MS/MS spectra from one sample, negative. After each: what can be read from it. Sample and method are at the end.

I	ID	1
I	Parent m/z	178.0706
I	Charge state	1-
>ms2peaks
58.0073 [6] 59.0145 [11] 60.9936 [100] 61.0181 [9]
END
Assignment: The ion is C6H12NO5-. Observed at 4.4 min. Collision energy 30.
Peak formulas, by exact mass: 59.0145 C2H3O2- | 60.9936 CHO3-

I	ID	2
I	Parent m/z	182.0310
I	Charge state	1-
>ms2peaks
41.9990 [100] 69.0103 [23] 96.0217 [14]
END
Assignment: Ion C5H4N5O3-, likely [M-H]- of C5H5N5O3; structure open. Observed at 4.5 min. Collision energy 30.
Peak formulas, by exact mass: 41.9990 CNO- | 69.0103 C2HN2O-
Possible structures for C5H5N5O3 [M-H]- (probability): 23% Spiroiminodihydantoin, NC1=NC2(NC(=O)NC2=O)C(=O)N1 | 12% 5-amino-3,7-dihydropurine-2,6,8-trione, NC12NC(=O)N=C1NC(=O)NC2=O | 5% 2-amino-4-hydroxy-1,9-dihydropurine-6,8-dione, NC1=NC2(O)NC(=O)N=C2C(=O)N1 | 60% not listed

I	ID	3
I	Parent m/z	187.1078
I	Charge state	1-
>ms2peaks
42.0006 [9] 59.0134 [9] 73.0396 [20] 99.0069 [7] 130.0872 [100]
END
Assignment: The ion is C8H15N2O3-. Observed at 4.5 min. Collision energy 30.
Peak formulas, by exact mass: 59.0134 C2H3O2- | 73.0396 C2H5N2O- | 99.0069 C4H3O3- loss of C4H12N2 | 130.0872 C6H12NO2- loss of C2H3NO

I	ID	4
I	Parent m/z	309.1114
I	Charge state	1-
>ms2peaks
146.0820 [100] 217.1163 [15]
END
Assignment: Ion C11H21N2O6S-, likely [M-H]- of C11H22N2O6S; structure open. Likely class: Carboxylic acids and derivatives. Observed at 4.5 min. Collision energy 30.
Peak formulas, by exact mass: 146.0820 C6H12NO3-
Possible structures for C11H22N2O6S [M-H]- (probability): 23% CC(C)(CO)C(O)C(=O)NCCC(=O)NCCS(=O)O (in silico) | 77% not listed

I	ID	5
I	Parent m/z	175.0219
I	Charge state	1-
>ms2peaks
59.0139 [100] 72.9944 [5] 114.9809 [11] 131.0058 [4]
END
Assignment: The ion is C6H7O6-. Observed at 4.7 min. Collision energy 30.
Peak formulas, by exact mass: 59.0139 C2H3O2- | 72.9944 C2HO3-

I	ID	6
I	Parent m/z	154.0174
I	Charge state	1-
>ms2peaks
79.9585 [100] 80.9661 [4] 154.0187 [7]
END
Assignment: Ion C3H8NO4S-, likely [M-H]- of C3H9NO4S; structure open. Likely class: Organic sulfonic acids and derivatives. Observed at 4.7 min. Collision energy 30.
Peak formulas, by exact mass: 80.9661 HO3S- loss of C3H7NO | 154.0187 precursor

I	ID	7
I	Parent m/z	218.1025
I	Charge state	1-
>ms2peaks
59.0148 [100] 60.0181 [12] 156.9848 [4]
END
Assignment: The ion is C9H16NO5-. Observed at 4.7 min. Collision energy 30.
Peak formulas, by exact mass: 59.0148 C2H3O2-

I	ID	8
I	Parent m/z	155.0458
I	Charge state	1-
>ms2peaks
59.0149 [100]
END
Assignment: The ion is C6H7N2O3-. This ion alone may not settle the call. Observed at 4.7 min. Collision energy 30.
Peak formulas, by exact mass: 59.0149 C2H3O2- loss of C4H4N2O

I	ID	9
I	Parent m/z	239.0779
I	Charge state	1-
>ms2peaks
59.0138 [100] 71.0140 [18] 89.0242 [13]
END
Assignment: The ion is C8H15O8-. Observed at 4.8 min. Collision energy 30.
Peak formulas, by exact mass: 59.0138 C2H3O2- | 71.0140 C3H3O2- | 89.0242 C3H5O3-
Possible structures for C8H16O8 [M-H]- (probability): 5% 2-(2,2-dihydroxyethoxy)-6-(hydroxymethyl)oxane-3,4,5-triol, OCC1OC(OCC(O)O)C(O)C(O)C1O | 5% glycero-galacto-Octulose, OCC(O)C1OC(O)(CO)C(O)C(O)C1O | 5% 2-(1,2-dihydroxyethoxy)-6-(hydroxymethyl)oxane-3,4,5-triol, OCC(O)OC1OC(CO)C(O)C(O)C1O | 4% 6-(1,2,3-trihydroxypropyl)oxane-2,3,4,5-tetrol, OCC(O)C(O)C1OC(O)C(O)C(O)C1O | 81% not listed

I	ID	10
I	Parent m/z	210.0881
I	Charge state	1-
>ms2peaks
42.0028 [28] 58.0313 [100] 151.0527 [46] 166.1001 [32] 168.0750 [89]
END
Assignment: The ion is C9H12N3O3-. Likely class: Carboxylic acids and derivatives. Observed at 4.8 min. Collision energy 30.
Peak formulas, by exact mass: 58.0313 C2H4NO- | 151.0527 C7H7N2O2- loss of C2H5NO | 166.1001 C8H12N3O- loss of CO2

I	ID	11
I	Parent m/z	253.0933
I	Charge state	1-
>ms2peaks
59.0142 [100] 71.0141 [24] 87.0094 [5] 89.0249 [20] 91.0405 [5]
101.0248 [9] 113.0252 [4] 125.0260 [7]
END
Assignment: The ion is C9H17O8-. Observed at 4.9 min. Collision energy 30.
Peak formulas, by exact mass: 59.0142 C2H3O2- | 71.0141 C3H3O2- | 87.0094 C3H3O3- | 89.0249 C3H5O3- | 91.0405 C3H7O3- | 101.0248 C4H5O3- | 113.0252 C5H5O3- | 125.0260 C6H5O3-
Possible structures (probability): 27% 2-(alpha-galactosyl)glycerol, OCC(CO)OC1OC(CO)C(O)C(O)C1O as [M-H]- | 5% 3-ethoxy-6-(hydroxymethyl)oxane-2,4,5-triol, CCOC1C(O)OC(CO)C(O)C1O as [M+HCOO]- | 5% Methyl beta-galactoside, COC1OC(CO)C(O)C(O)C1O as [M+CH3COO]- | 4% 6-(ethoxymethyl)oxane-2,3,4,5-tetrol, CCOCC1OC(O)C(O)C(O)C1O as [M+HCOO]- | 3% Quebrachitol, COC1C(O)C(O)C(O)C(O)C1O as [M+CH3COO]- | 56% not listed

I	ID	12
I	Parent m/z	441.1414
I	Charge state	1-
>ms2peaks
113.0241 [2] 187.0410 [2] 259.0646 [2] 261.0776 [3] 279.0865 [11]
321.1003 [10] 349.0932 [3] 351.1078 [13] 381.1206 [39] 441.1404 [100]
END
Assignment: The ion is C20H25O11-. Observed at 4.9 min. Collision energy 30.
Peak formulas, by exact mass: 113.0241 C5H5O3- | 187.0410 C11H7O3- | 259.0646 C7H15O10- | 261.0776 C14H13O5- | 279.0865 C14H15O6- | 321.1003 C16H17O7- | 349.0932 C17H17O8- loss of C3H8O3 | 351.1078 C17H19O8- loss of C3H6O3 | 381.1206 C18H21O9- loss of C2H4O2 | 441.1404 precursor

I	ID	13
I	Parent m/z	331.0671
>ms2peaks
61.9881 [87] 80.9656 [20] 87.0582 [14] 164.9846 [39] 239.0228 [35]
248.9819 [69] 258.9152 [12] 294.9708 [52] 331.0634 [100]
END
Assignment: No confident match or formula. Observed at 5.1 min. Collision energy 30.

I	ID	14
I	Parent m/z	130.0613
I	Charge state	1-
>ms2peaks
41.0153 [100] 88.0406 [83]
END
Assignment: The ion is C4H8N3O2-. Likely class: Carboxylic acids and derivatives. Observed at 5.6 min. Collision energy 30.
Peak formulas, by exact mass: 88.0406 C3H6NO2- loss of CH2N2

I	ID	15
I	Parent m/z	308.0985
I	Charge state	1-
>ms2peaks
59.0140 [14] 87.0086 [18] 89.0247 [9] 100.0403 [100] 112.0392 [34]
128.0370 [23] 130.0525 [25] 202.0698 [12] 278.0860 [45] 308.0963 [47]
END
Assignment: Ion C11H18NO9-, likely [M-H]- of C11H19NO9; structure open. Likely class: Organooxygen compounds. Observed at 5.7 min. Collision energy 30.
Peak formulas, by exact mass: 59.0140 C2H3O2- | 87.0086 C3H3O3- | 89.0247 C3H5O3- | 100.0403 C4H6NO2- | 112.0392 C5H6NO2- | 130.0525 C5H8NO3- | 202.0698 C8H12NO5- | 278.0860 C10H16NO8- loss of CH2O | 308.0963 precursor
Possible structures for C11H19NO9 [M-H]- (probability): 15% CC(=O)NC1C(OC(CO)C(=O)O)OC(CO)C(O)C1O (in silico) | 4% CC(=O)N(C(CO)C(=O)O)C1OC(CO)C(O)C(O)C1O | 81% not listed

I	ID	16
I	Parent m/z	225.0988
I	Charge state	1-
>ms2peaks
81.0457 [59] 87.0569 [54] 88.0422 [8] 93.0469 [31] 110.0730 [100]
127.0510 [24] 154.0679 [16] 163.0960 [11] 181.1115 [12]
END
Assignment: Ion C9H13N4O3-, likely [M-H]- of C9H14N4O3; structure open. Likely class: Carboxylic acids and derivatives. Observed at 5.7 min. Collision energy 30.
Peak formulas, by exact mass: 81.0457 C4H5N2- | 87.0569 C3H7N2O- | 93.0469 C5H5N2- | 110.0730 C5H8N3- | 127.0510 C5H7N2O2- loss of C4H6N2O
Possible structures for C9H14N4O3 [M-H]- (probability): 42% Alanylhistidine, CC(N)C(=O)NC(Cc1cnc[nH]1)C(=O)O | 34% Carnosine, NCCC(=O)NC(Cc1cnc[nH]1)C(=O)O | 24% not listed

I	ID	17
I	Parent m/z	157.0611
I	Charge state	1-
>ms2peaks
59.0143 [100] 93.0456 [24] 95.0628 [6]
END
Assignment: The ion is C6H9N2O3-. Observed at 5.7 min. Collision energy 30.
Peak formulas, by exact mass: 59.0143 C2H3O2- loss of C4H6N2O | 93.0456 C5H5N2- loss of CH2O2 + H2O | 95.0628 C5H7N2- loss of CH2O3
Possible structures for C6H10N2O3 [M-H]- (probability): 26% 5-hydroxyectoine, CC1=NC(C(=O)O)C(O)CN1 | 9% 5-hydroxyiminopiperidine-2-carboxylic acid, O=C(O)C1CCC(=NO)CN1 | 6% 2-(3-oxopiperazin-2-yl)acetic acid, O=C(O)CC1NCCNC1=O | 59% not listed

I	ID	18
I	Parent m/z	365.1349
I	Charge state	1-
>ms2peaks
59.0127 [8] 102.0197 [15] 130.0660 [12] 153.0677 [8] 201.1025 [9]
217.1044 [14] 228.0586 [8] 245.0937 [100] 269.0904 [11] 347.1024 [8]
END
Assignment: Ion C17H21N2O7-, likely [M-H]- of C17H22N2O7; structure open. Observed at 5.7 min. Collision energy 30.
Peak formulas, by exact mass: 59.0127 C2H3O2- | 102.0197 C3H4NO3- | 130.0660 C9H8N- | 153.0677 C7H9N2O2- | 201.1025 C12H13N2O- | 245.0937 C13H13N2O3-
Possible structures for C17H22N2O7 [M-H]- (probability): 23% Tryptophan 2-C-mannoside, NC(Cc1c(C2OC(CO)C(O)C(O)C2O)[nH]c2ccccc12)C(=O)O | 6% O=CC(NC(Cc1c[nH]c2ccccc12)C(=O)O)C(O)C(O)C(O)CO (in silico) | 4% O=C(NCCc1c[nH]c2ccccc12)C(=O)C(O)C(O)C(O)C(O)CO (in silico) | 67% not listed

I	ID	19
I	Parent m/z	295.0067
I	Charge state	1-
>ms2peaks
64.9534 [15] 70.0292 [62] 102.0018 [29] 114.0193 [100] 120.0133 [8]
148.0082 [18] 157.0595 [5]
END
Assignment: Ion C8H11N2O6S2-, likely [M-H]- of C8H12N2O6S2; structure open. Likely class: Carboxylic acids and derivatives. Observed at 5.8 min. Collision energy 30.
Peak formulas, by exact mass: 64.9534 HS2- | 70.0292 C3H4NO- | 102.0018 C3H4NOS- | 114.0193 C4H4NO3- | 120.0133 C3H6NO2S- | 148.0082 C4H6NO3S-
Possible structures for C8H12N2O6S2 [M-H]- (probability): 48% O=CNC(CSSCC(NC=O)C(=O)O)C(=O)O | 12% O=CNC(CSSCC(C=O)NC(=O)O)C(=O)O | 6% NC(CSSCC(C(=O)O)N(C=O)C=O)C(=O)O | 34% not listed

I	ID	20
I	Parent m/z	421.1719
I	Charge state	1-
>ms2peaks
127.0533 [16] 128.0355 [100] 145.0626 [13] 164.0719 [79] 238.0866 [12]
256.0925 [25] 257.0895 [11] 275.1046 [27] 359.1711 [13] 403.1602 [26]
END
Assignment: The ion is C19H25N4O7-. Observed at 5.8 min. Collision energy 30.
Peak formulas, by exact mass: 127.0533 C10H7- | 128.0355 C5H6NO3- | 145.0626 C5H9N2O3- | 164.0719 C9H10NO2- | 238.0866 C15H12NO2- | 256.0925 C10H14N3O5- | 257.0895 C9H13N4O5- | 275.1046 C14H15N2O4- | 359.1711 C18H23N4O4- loss of CH2O3 | 403.1602 C19H23N4O6- loss of H2O

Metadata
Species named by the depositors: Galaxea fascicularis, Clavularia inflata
Acquired on: ABI Sciex 6600 TripleTOF
Treatment: heat stress (33 °C)
Method: HILIC, negative mode
Material: whole coral holobiont
Time: 72 h
Sample: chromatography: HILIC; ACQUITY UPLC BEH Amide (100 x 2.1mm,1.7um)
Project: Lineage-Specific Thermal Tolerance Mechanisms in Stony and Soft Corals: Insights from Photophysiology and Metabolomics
